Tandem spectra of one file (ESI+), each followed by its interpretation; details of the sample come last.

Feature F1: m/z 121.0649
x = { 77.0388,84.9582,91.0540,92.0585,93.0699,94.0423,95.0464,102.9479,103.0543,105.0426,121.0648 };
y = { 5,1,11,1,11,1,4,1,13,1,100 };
ion = ["C6H5+ (C2H4O lost)","","C7H7+ (CH2O lost)","","C7H9+ (CO lost)","","","","C8H7+ (H2O lost)","","C8H9O+ (precursor)"]
Annotation?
The ion is C8H9O+. Confidence 1.00. Eluted at 34 s.

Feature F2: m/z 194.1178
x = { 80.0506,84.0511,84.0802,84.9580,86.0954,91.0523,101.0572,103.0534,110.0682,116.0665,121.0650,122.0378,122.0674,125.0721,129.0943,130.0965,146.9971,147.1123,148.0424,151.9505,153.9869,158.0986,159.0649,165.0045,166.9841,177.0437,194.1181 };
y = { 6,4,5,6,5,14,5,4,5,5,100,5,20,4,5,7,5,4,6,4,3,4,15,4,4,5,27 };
ion = ["","","C5H10N+","","","","","","","","C8H9O+ (C3H7NO lost)","","","","","","","","","","","","","","","","C11H16NO2+ (precursor)"]
Identity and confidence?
The ion is C11H16NO2+. Confidence 0.99. Eluted at 43 s.

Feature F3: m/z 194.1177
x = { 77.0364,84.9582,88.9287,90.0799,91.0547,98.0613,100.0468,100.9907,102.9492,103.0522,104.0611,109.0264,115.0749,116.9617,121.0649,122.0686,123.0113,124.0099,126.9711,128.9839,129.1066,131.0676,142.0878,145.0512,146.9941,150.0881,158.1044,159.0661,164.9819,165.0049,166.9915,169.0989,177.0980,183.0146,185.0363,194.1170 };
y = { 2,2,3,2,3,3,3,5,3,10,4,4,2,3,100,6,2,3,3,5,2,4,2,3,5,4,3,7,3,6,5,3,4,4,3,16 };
ion = ["","","","","","","","","","","","","","","C8H9O+ (C3H7NO lost)","","","","","","","","","","","","","","","","","","","","","C11H16NO2+ (precursor)"]
What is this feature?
The ion is C11H16NO2+. Confidence 1.00. Eluted at 44 s.

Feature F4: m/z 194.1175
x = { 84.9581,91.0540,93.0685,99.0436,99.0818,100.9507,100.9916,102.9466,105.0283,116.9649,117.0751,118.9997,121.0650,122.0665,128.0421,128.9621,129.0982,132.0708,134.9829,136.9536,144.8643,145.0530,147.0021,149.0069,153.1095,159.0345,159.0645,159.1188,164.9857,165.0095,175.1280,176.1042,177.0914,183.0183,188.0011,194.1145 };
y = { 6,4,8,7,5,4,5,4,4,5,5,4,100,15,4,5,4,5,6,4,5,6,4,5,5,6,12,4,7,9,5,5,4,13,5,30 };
ion = ["","C7H7+","","C5H7O2+ (C6H9N lost)","","","","","","","","","C8H9O+ (C3H7NO lost)","","","","","","","","","","","","","","","","","","","","C11H13O2+ (NH3 lost)","","",""]
What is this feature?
The ion is C11H16NO2+. Confidence 0.97. Eluted at 45 s.

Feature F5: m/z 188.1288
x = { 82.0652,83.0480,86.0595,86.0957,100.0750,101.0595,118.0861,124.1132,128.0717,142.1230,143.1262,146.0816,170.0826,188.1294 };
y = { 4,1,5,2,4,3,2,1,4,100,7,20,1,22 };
ion = ["C5H8N+","","C4H8NO+","","C5H10NO+ (C4H8O2 lost)","","","","","C8H16NO+ (CH2O2 lost)","","C6H12NO3+ (C3H6 lost)","","C9H18NO3+ (precursor)"]
Identity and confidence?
C9H18NO3+; most likely C9H17NO3 as [M+H]+. No structure assigned. Class: Carboxylic acids and derivatives. Confidence 0.97. Eluted at 47 s.

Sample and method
Source: Homo sapiens
MS platform: maXis
Treatment: antibiotic use: <1 month
Material: stool
Cesarean delivery: No
Clinical group: rotavirus vaccine non-responder
Extract: 90% ethanol
Project: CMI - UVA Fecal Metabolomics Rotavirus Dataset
Tags: CMI, GNPS, Fecal, Metabolomics
